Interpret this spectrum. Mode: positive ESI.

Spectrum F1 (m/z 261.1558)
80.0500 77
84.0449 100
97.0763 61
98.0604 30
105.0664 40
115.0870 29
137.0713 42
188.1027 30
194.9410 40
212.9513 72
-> Likely formula C10H20N4O4 ([M+H]+, ion C10H21N4O4+). Likely class: Carboxylic acids and derivatives. Confidence 0.92. Observed at 35 s.
Assigned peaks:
188.1027 C7H14N3O3+ loss of C3H7NO
137.0713 C7H9N2O+ loss of C3H12N2O3
115.0870 C5H11N2O+ loss of C5H10N2O3
105.0664 C3H9N2O2+ loss of C7H12N2O2
98.0604 C5H8NO+ loss of C5H13N3O3
97.0763 C5H9N2+ loss of C5H12N2O4
84.0449 C4H6NO+ loss of C6H15N3O3
80.0500 C5H6N+ loss of C5H15N3O4

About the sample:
Acquired on: Q Exactive HF
Preparation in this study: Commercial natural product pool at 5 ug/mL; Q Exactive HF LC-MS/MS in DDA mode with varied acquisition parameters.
Material: commercial natural products pool
Dose: 5 ug/mL
Method: DDA, AGC target 1E6
Title: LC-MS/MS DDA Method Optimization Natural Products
